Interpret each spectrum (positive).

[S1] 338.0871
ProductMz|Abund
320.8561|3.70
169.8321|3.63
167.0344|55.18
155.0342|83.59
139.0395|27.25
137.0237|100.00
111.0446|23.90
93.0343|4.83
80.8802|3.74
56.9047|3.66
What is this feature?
The ion is C15H16NO8+. Estimated probability 0.99.
Annotated peaks: m/z 167.0344 C8H7O4+; m/z 155.0342 C7H7O4+; m/z 139.0395 C7H7O3+; m/z 137.0237 C7H5O3+; m/z 111.0446 C6H7O2+; m/z 93.0343 C6H5O+

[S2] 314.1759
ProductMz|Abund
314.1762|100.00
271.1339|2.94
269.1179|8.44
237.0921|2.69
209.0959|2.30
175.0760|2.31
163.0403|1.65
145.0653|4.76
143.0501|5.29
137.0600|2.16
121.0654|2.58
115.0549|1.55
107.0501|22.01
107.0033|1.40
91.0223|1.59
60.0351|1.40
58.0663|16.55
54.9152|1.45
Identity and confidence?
[M]+ of C19H24NO3: Lotusine, COc1cc2c(cc1O)CC[N+](C)(C)C2Cc1ccc(O)cc1, or an isomer much like it. Likely class: Isoquinolines and derivatives. Estimated probability 0.92.
Structure candidates, most likely first: Lotusine, COc1cc2c(cc1O)CC[N+](C)(C)C2Cc1ccc(O)cc1 as [M]+: 27%; Magnocurarine, COc1cc2c(cc1O)C(Cc1ccc([O-])cc1)[N+](C)(C)CC2 as [M]+: 12%; Oblongine, COc1ccc2c(c1O)C(Cc1ccc(O)cc1)[N+](C)(C)CC2 as [M]+: 8%; something else: 53%
Annotated peaks: m/z 314.1762 precursor; m/z 271.1339 C17H19O3+ loss of C2H5N; m/z 269.1179 C17H17O3+ loss of C2H7N; m/z 237.0921 C16H13O2+ loss of C3H11NO; m/z 209.0959 C15H13O+; m/z 175.0760 C11H11O2+; m/z 163.0403 C9H7O3+; m/z 145.0653 C10H9O+; m/z 143.0501 C10H7O+; m/z 137.0600 C8H9O2+; m/z 121.0654 C8H9O+; m/z 115.0549 C9H7+; m/z 107.0501 C7H7O+

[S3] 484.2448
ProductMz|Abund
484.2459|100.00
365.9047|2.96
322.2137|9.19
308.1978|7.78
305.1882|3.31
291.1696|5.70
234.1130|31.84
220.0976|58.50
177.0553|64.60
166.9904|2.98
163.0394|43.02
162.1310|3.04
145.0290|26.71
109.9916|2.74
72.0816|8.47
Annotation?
Formula C26H33N3O6, ion [M+H]+. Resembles Caffeoyl,feruloyl-spermidine (COc1cc(C=CC(=O)NCCCCNCCCNC(=O)C=Cc2ccc(O)c(O)c2)ccc1O) but not peak for peak; possibly an isomer. Class: Cinnamic acids and derivatives. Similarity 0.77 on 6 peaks.
Annotated peaks: m/z 484.2459 precursor; m/z 322.2137 C17H28N3O3+; m/z 308.1978 C16H26N3O3+; m/z 220.0976 C12H14NO3+; m/z 177.0553 C10H9O3+; m/z 163.0394 C9H7O3+

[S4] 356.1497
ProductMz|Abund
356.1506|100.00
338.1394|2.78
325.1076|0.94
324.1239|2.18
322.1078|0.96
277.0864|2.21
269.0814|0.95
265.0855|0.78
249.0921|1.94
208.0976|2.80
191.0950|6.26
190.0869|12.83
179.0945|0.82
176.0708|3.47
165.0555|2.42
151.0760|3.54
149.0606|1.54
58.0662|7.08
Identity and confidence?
The ion is C20H22NO5+. Estimated probability 1.00.
Annotated peaks: m/z 356.1506 precursor; m/z 338.1394 C20H20NO4+ loss of H2O; m/z 325.1076 C19H17O5+ loss of CH5N; m/z 324.1239 C19H18NO4+ loss of CH4O; m/z 322.1078 C19H16NO4+ loss of CH6O; m/z 277.0864 C18H13O3+ loss of C2H9NO2; m/z 269.0814 C16H13O4+ loss of C4H9NO; m/z 265.0855 C17H13O3+ loss of C3H9NO2; m/z 249.0921 C17H13O2+; m/z 208.0976 C11H14NO3+; m/z 191.0950 C11H13NO2+•; m/z 190.0869 C11H12NO2+; m/z 176.0708 C10H10NO2+; m/z 165.0555 C9H9O3+; m/z 151.0760 C9H11O2+; m/z 149.0606 C9H9O2+; m/z 58.0662 C3H8N+

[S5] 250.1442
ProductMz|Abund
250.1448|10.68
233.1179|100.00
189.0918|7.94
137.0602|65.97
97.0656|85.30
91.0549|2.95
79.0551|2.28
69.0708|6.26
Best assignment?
The ion is C14H20NO3+. Estimated probability 0.99.
Annotated peaks: m/z 250.1448 precursor; m/z 233.1179 C14H17O3+ loss of NH3; m/z 189.0918 C12H13O2+ loss of C2H7NO; m/z 137.0602 C8H9O2+; m/z 97.0656 C6H9O+; m/z 69.0708 C5H9+

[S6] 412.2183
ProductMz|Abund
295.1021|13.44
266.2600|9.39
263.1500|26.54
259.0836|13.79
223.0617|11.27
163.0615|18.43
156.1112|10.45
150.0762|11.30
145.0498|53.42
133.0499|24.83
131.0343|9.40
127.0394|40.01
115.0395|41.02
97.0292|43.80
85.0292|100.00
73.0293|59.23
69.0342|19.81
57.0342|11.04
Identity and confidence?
[M+NH4]+ of C17H30O10: 3-Hexenylvicianoside, CCC=CCCOC1OC(COC2OCC(O)C(O)C2O)C(O)C(O)C1O, or an isomer much like it. Likely class: Fatty Acyls. Estimated probability 0.93.
Structure candidates for C17H30O10 [M+NH4]+, most likely first: 3-Hexenylvicianoside, CCC=CCCOC1OC(COC2OCC(O)C(O)C2O)C(O)C(O)C1O: 20%; something else: 80%
Annotated peaks: m/z 295.1021 C11H19O9+; m/z 263.1500 C12H23O6+; m/z 150.0762 C5H12NO4+; m/z 145.0498 C6H9O4+; m/z 133.0499 C5H9O4+; m/z 131.0343 C5H7O4+; m/z 127.0394 C6H7O3+; m/z 115.0395 C5H7O3+; m/z 97.0292 C5H5O2+; m/z 85.0292 C4H5O2+; m/z 73.0293 C3H5O2+; m/z 69.0342 C4H5O+; m/z 57.0342 C3H5O+

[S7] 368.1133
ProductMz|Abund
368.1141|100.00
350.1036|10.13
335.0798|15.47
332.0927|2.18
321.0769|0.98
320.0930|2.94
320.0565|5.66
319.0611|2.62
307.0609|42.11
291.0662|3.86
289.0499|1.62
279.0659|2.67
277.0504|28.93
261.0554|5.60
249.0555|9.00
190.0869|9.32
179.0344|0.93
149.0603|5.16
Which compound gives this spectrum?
[M+H]+ of C20H17NO6. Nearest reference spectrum Bicuculline, CN1CCc2cc3c(cc2C1C1OC(=O)c2c1ccc1c2OCO1)OCO3; the fit is partial, so an isomer is as likely. Belongs to Phthalide isoquinolines. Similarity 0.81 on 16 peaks.
Annotated peaks: m/z 368.1141 precursor; m/z 350.1036 C20H16NO5+ loss of H2O; m/z 335.0798 C19H13NO5+•; m/z 321.0769 C19H13O5+ loss of CH5NO; m/z 319.0611 C19H11O5+ loss of CH7NO; m/z 307.0609 C18H11O5+ loss of C2H7NO; m/z 291.0662 C18H11O4+ loss of C2H7NO2; m/z 279.0659 C17H11O4+ loss of C3H7NO2; m/z 277.0504 C17H9O4+ loss of C3H9NO2; m/z 261.0554 C17H9O3+; m/z 249.0555 C16H9O3+; m/z 190.0869 C11H12NO2+; m/z 179.0344 C9H7O4+; m/z 149.0603 C9H9O2+

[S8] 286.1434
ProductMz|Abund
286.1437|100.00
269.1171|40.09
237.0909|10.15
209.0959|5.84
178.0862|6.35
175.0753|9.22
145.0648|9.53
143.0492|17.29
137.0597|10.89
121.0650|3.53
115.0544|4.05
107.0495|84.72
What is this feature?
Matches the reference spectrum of Coclaurine. Formula C17H19NO3, ion [M+H]+, structure O(C)c1cc2c(cc1O)C(Cc1ccc(O)cc1)NCC2.
Annotated peaks: m/z 286.1437 precursor; m/z 269.1171 C17H17O3+ loss of NH3; m/z 237.0909 C16H13O2+ loss of CH7NO; m/z 209.0959 C15H13O+ loss of C2H7NO2; m/z 178.0862 C10H12NO2+; m/z 175.0753 C11H11O2+; m/z 145.0648 C10H9O+; m/z 143.0492 C10H7O+; m/z 137.0597 C8H9O2+; m/z 121.0650 C8H9O+; m/z 115.0544 C9H7+; m/z 107.0495 C7H7O+ hydroxybenzyl

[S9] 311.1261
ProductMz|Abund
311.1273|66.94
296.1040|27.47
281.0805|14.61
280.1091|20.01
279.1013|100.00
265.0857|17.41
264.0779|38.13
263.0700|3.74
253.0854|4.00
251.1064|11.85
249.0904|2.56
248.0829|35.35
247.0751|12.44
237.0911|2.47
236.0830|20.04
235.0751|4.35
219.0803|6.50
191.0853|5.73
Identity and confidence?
The ion is C19H19O4+. Estimated probability 1.00.
Annotated peaks: m/z 311.1273 precursor; m/z 296.1040 C18H16O4+•; m/z 281.0805 C17H13O4+ loss of C2H6; m/z 280.1091 C18H16O3+•; m/z 279.1013 C18H15O3+ loss of CH4O; m/z 265.0857 C17H13O3+ loss of C2H6O; m/z 264.0779 C17H12O3+•; m/z 251.1064 C17H15O2+ loss of C2H4O2; m/z 248.0829 C17H12O2+•; m/z 247.0751 C17H11O2+ loss of C2H8O2; m/z 236.0830 C16H12O2+•; m/z 235.0751 C16H11O2+ loss of C3H8O2; m/z 219.0803 C16H11O+ loss of C3H8O3; m/z 191.0853 C15H11+

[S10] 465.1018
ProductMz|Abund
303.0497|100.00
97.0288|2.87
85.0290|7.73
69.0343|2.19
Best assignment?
C21H20O12, seen as [M+H]+. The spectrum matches Hyperoside, c1(O)cc(O)c2c(=O)c(OC3OC(CO)C(O)C(O)C3O)c(-c3ccc(O)c(O)c3)oc2c1 (MSI level 2). Ambiguous: Isoquercitroside (O=c1c(OC2OC(C(O)CO)C(O)C2O)c(-c2ccc(O)c(O)c2)oc2cc(O)cc(O)c12) fits too.
Annotated peaks: m/z 303.0497 C15H11O7+; m/z 97.0288 C5H5O2+; m/z 85.0290 C4H5O2+

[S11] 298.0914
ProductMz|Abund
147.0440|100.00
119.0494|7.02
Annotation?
The ion is C13H16NO7+. Estimated probability 1.00.
Annotated peaks: m/z 147.0440 C9H7O2+; m/z 119.0494 C8H7O+

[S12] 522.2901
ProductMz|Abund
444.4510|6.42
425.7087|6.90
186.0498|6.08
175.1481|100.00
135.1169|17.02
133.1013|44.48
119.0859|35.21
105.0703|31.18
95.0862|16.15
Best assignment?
C24H44NO11+; most likely C24H40O11 as [M+NH4]+. No structure assigned. Estimated probability 0.90.
Annotated peaks: m/z 175.1481 C13H19+; m/z 135.1169 C10H15+; m/z 133.1013 C10H13+; m/z 119.0859 C9H11+; m/z 105.0703 C8H9+; m/z 95.0862 C7H11+

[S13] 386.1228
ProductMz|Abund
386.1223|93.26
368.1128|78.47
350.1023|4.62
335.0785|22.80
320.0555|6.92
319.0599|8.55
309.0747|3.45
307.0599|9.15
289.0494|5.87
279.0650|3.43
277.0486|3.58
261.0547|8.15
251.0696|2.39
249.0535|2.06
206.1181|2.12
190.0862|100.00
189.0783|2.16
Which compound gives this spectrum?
C20H20NO7+; most likely C20H19NO7 as [M+H]+. No structure assigned. Estimated probability 0.99.
Structure candidates for C20H19NO7 [M+H]+, most likely first: CN1CCc2cc3c(cc2C1C(O)c1ccc2c(c1C(=O)O)OCO2)OCO3: 43%; CN1CCc2cc3c(cc2C1Cc1c(O)cc2c(c1C(=O)O)OCO2)OCO3 (in silico): 4%; something else: 53%
Annotated peaks: m/z 386.1223 precursor; m/z 368.1128 C20H18NO6+ loss of H2O; m/z 350.1023 C20H16NO5+ loss of 2 H2O; m/z 335.0785 C19H13NO5+•; m/z 320.0555 C18H10NO5+ loss of C2H10O2; m/z 319.0599 C19H11O5+ loss of CH9NO2; m/z 307.0599 C18H11O5+ loss of C2H9NO2; m/z 261.0547 C17H9O3+; m/z 190.0862 C11H12NO2+

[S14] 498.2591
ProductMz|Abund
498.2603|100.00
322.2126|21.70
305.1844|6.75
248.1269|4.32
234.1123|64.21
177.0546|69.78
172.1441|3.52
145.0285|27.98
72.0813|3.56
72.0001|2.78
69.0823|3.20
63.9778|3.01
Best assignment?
Di-feruloyl-spermidine, C27H35N3O6, [M+H]+, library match (level 2). SMILES COc1cc(C=CC(=O)NCCCCNCCCNC(=O)C=Cc2ccc(O)c(OC)c2)ccc1O. (Benzenoids > Phenols). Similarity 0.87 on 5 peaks.
Annotated peaks: m/z 498.2603 precursor; m/z 322.2126 C17H28N3O3+; m/z 234.1123 C13H16NO3+; m/z 177.0546 C10H9O3+ feruloyl acylium; m/z 145.0285 C9H5O2+

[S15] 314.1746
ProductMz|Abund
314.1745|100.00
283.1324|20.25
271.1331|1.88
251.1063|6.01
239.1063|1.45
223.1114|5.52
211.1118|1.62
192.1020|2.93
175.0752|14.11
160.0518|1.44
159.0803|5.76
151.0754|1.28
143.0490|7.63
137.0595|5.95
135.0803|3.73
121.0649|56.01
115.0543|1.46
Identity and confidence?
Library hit: N,O-dimethylcoclaurine; C19H23NO3; [M+H]+; COc1ccc(CC2c3cc(O)c(OC)cc3CCN2C)cc1.
Annotated peaks: m/z 314.1745 precursor; m/z 283.1324 C18H19O3+ loss of CH5N; m/z 271.1331 C17H19O3+ loss of C2H5N; m/z 251.1063 C17H15O2+ loss of C2H9NO; m/z 239.1063 C16H15O2+ loss of C3H9NO; m/z 223.1114 C16H15O+ loss of C3H9NO2; m/z 211.1118 C15H15O+; m/z 192.1020 C11H14NO2+; m/z 175.0752 C11H11O2+; m/z 159.0803 C11H11O+; m/z 151.0754 C9H11O2+; m/z 143.0490 C10H7O+; m/z 137.0595 C8H9O2+; m/z 135.0803 C9H11O+; m/z 121.0649 C8H9O+ methoxybenzyl; m/z 115.0543 C9H7+

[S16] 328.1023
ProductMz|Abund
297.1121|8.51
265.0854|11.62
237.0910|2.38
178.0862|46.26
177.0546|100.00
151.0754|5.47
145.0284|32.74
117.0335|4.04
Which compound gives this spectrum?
The ion is C14H18NO8+. Estimated probability 1.00.
Annotated peaks: m/z 178.0862 C10H12NO2+; m/z 177.0546 C10H9O3+; m/z 151.0754 C9H11O2+; m/z 145.0284 C9H5O2+; m/z 117.0335 C8H5O+

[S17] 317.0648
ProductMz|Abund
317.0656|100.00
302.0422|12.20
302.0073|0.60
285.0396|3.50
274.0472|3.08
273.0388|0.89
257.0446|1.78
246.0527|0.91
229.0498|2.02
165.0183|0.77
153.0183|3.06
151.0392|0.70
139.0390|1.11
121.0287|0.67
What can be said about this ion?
The ion is C16H13O7+. Estimated probability 1.00.
Annotated peaks: m/z 317.0656 precursor; m/z 302.0422 C15H10O7+•; m/z 285.0396 C15H9O6+ loss of CH4O; m/z 274.0472 C14H10O6+•; m/z 257.0446 C14H9O5+ loss of C2H4O2; m/z 229.0498 C13H9O4+ loss of C3H4O3; m/z 165.0183 C8H5O4+; m/z 153.0183 C7H5O4+; m/z 151.0392 C8H7O3+; m/z 139.0390 C7H7O3+; m/z 121.0287 C7H5O2+

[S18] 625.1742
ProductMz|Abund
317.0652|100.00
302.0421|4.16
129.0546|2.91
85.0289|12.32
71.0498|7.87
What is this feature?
isorhamnetin-3-O-rutinoside, C28H32O16, [M+H]+, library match (level 2). SMILES C(OC1OC(C)C(O)C(O)C1O)C1OC(Oc2c(-c3ccc(O)c(OC)c3)oc3cc(O)cc(O)c3c2=O)C(O)C(O)C1O Ambiguous: COc1cc(-c2oc3cc(O)cc(O)c3c(=O)c2OCC2OC(OC3OC(C)C(O)C(O)C3O)C(O)C(O)C2O)ccc1O fits too. Belongs to Phenylpropanoids and polyketides > Flavonoids.
Annotated peaks: m/z 317.0652 C16H13O7+; m/z 129.0546 C6H9O3+; m/z 85.0289 C4H5O2+; m/z 71.0498 C4H7O+

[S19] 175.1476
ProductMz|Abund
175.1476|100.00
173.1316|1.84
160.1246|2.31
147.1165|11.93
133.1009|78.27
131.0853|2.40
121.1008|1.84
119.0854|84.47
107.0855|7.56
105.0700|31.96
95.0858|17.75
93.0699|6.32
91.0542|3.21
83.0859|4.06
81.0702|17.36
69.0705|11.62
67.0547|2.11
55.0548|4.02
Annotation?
The ion is C13H19+. Estimated probability 1.00.
Structure candidates for C13H20O [M+H-H2O]+, most likely first: 2,5,5-trimethyl-1,3,6,7-tetrahydronaphthalen-2-ol, CC1(O)CC=C2C(=CCCC2(C)C)C1: 12%; CC1=CC2=CC(O)CC(C)(C)C2CC1 (in silico): 3%; something else: 85%
Annotated peaks: m/z 175.1476 precursor; m/z 147.1165 C11H15+ loss of C2H4; m/z 133.1009 C10H13+ loss of C3H6; m/z 119.0854 C9H11+ loss of C4H8; m/z 107.0855 C8H11+ loss of C5H8; m/z 105.0700 C8H9+ loss of C5H10; m/z 95.0858 C7H11+ loss of C6H8; m/z 93.0699 C7H9+ loss of C6H10; m/z 83.0859 C6H11+ loss of C7H8; m/z 81.0702 C6H9+ loss of C7H10; m/z 69.0705 C5H9+; m/z 55.0548 C4H7+

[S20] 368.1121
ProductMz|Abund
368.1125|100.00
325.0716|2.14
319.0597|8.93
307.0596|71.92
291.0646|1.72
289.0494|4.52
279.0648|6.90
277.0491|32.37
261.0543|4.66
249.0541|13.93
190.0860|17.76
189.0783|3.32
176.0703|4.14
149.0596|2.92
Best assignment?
Bicuculline, C20H17NO6, [M+H]+, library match (level 2). SMILES CN1CCc2cc3c(cc2C1C1OC(=O)c2c1ccc1c2OCO1)OCO3. Belongs to Alkaloids and derivatives / Phthalide isoquinolines.
Annotated peaks: m/z 368.1125 precursor; m/z 325.0716 C18H13O6+ loss of C2H5N; m/z 319.0597 C19H11O5+ loss of CH7NO; m/z 307.0596 C18H11O5+ loss of C2H7NO; m/z 279.0648 C17H11O4+ loss of C3H7NO2; m/z 277.0491 C17H9O4+ loss of C3H9NO2; m/z 261.0543 C17H9O3+; m/z 190.0860 C11H12NO2+; m/z 176.0703 C10H10NO2+; m/z 149.0596 C9H9O2+

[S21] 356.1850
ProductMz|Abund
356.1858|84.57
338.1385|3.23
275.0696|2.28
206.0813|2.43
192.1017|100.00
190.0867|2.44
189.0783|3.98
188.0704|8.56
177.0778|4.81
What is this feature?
The ion is C21H26NO4+. Likely class: Protoberberine alkaloids and derivatives. Estimated probability 1.00.
Annotated peaks: m/z 356.1858 precursor; m/z 192.1017 C11H14NO2+; m/z 188.0704 C11H10NO2+

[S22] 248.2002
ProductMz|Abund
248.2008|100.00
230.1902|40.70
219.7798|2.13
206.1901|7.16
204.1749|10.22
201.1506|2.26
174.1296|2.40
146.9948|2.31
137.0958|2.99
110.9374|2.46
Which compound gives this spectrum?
C16H26NO+; most likely C16H25NO as [M+H]+. No structure assigned. Estimated probability 0.86.
Structure candidates for C16H25NO [M+H]+, most likely first: Butidrine, CCC(C)NCC(O)c1ccc2c(c1)CCCC2: 46%; something else: 54%
Annotated peaks: m/z 248.2008 precursor; m/z 230.1902 C16H24N+ loss of H2O; m/z 206.1901 C14H24N+ loss of C2H2O; m/z 204.1749 C14H22N+ loss of C2H4O; m/z 137.0958 C9H13O+

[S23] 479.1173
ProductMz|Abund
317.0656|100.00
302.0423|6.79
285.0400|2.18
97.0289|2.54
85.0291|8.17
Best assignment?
Level 2: Isorhamnetin-3-O-glucoside | C22H22O12 | [M+H]+ | c1c(O)cc2oc(-c3ccc(O)c(OC)c3)c(OC3OC(CO)C(O)C(O)C3O)c(=O)c2c1O The isomer Rhamnetin 3-galactoside (COc1cc(O)c2c(=O)c(OC3OC(CO)C(O)C(O)C3O)c(-c3ccc(O)c(O)c3)oc2c1) fits about as well. (Phenylpropanoids and polyketides / Flavonoids). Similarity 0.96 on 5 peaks.
Annotated peaks: m/z 317.0656 C16H13O7+; m/z 97.0289 C5H5O2+; m/z 85.0291 C4H5O2+

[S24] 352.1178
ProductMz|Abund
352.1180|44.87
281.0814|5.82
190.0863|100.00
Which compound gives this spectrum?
The ion is C20H18NO5+. Estimated probability 0.90.
Structure candidates for C20H19NO6 [M+H-H2O]+, most likely first: Humosine A, CN1CCc2cc3c(cc2C1C1OC(O)c2c1ccc1c2OCO1)OCO3: 12%; something else: 88%
Annotated peaks: m/z 352.1180 precursor; m/z 281.0814 C17H13O4+ loss of C3H5NO; m/z 190.0863 C11H12NO2+

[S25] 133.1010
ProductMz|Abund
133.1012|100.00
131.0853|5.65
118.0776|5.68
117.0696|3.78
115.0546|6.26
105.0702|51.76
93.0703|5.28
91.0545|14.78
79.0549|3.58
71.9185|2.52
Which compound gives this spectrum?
The ion is C10H13+. Likely class: Benzene and substituted derivatives. Estimated probability 1.00.
Annotated peaks: m/z 133.1012 precursor; m/z 118.0776 C9H10+•; m/z 117.0696 C9H9+ loss of CH4; m/z 105.0702 C8H9+ loss of C2H4; m/z 93.0703 C7H9+ loss of C3H4; m/z 91.0545 C7H7+ loss of C3H6; m/z 79.0549 C6H7+ loss of C4H6

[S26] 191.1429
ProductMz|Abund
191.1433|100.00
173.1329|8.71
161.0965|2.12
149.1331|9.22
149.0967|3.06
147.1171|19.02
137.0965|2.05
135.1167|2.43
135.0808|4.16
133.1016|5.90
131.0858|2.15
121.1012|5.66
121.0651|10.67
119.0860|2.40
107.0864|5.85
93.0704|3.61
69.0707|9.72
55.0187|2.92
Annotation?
The ion is C13H19O+. Estimated probability 1.00.
Annotated peaks: m/z 191.1433 precursor; m/z 173.1329 C13H17+ loss of H2O; m/z 161.0965 C11H13O+ loss of C2H6; m/z 149.1331 C11H17+ loss of C2H2O; m/z 149.0967 C10H13O+ loss of C3H6; m/z 147.1171 C11H15+ loss of C2H4O; m/z 137.0965 C9H13O+ loss of C4H6; m/z 135.1167 C10H15+ loss of C3H4O; m/z 135.0808 C9H11O+ loss of C4H8; m/z 133.1016 C10H13+ loss of C3H6O; m/z 131.0858 C10H11+ loss of C3H8O; m/z 121.1012 C9H13+ loss of C4H6O; m/z 121.0651 C8H9O+ loss of C5H10; m/z 119.0860 C9H11+ loss of C4H8O; m/z 107.0864 C8H11+ loss of C5H8O; m/z 93.0704 C7H9+ loss of C6H10O; m/z 69.0707 C5H9+; m/z 55.0187 C3H3O+

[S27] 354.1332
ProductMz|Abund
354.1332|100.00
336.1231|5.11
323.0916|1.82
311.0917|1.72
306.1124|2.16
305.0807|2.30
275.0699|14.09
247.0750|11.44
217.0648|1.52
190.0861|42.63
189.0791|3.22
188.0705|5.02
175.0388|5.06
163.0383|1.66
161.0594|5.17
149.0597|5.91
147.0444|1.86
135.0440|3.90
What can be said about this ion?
The ion is C20H20NO5+. Estimated probability 0.99.
Annotated peaks: m/z 354.1332 precursor; m/z 336.1231 C20H18NO4+ loss of H2O; m/z 323.0916 C19H15O5+ loss of CH5N; m/z 311.0917 C18H15O5+ loss of C2H5N; m/z 306.1124 C19H16NO3+ loss of CH4O2; m/z 305.0807 C19H13O4+ loss of CH7NO; m/z 275.0699 C18H11O3+ loss of C2H9NO2; m/z 247.0750 C17H11O2+; m/z 190.0861 C11H12NO2+; m/z 188.0705 C11H10NO2+; m/z 175.0388 C10H7O3+; m/z 161.0594 C10H9O2+; m/z 149.0597 C9H9O2+; m/z 147.0444 C9H7O2+; m/z 135.0440 C8H7O2+

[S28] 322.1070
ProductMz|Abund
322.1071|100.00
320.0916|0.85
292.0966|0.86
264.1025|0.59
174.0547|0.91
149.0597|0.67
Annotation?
The ion is C19H16NO4+. Estimated probability 0.97.
Annotated peaks: m/z 322.1071 precursor; m/z 292.0966 C18H14NO3+ loss of CH2O; m/z 264.1025 C17H14NO2+ loss of C2H2O2; m/z 174.0547 C10H8NO2+; m/z 149.0597 C9H9O2+

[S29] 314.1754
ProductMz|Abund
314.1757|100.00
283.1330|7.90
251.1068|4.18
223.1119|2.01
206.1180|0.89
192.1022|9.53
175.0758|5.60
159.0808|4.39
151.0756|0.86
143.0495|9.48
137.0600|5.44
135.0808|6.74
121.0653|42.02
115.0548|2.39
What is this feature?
Putatively N,O-dimethylcoclaurine (C19H23NO3, [M+H]+): COc1ccc(CC2c3cc(O)c(OC)cc3CCN2C)cc1. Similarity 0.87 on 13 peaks.
Annotated peaks: m/z 314.1757 precursor; m/z 283.1330 C18H19O3+ loss of CH5N; m/z 251.1068 C17H15O2+ loss of C2H9NO; m/z 223.1119 C16H15O+ loss of C3H9NO2; m/z 206.1180 C12H16NO2+; m/z 192.1022 C11H14NO2+; m/z 175.0758 C11H11O2+; m/z 159.0808 C11H11O+; m/z 151.0756 C9H11O2+; m/z 143.0495 C10H7O+; m/z 137.0600 C8H9O2+; m/z 135.0808 C9H11O+; m/z 121.0653 C8H9O+ methoxybenzyl; m/z 115.0548 C9H7+
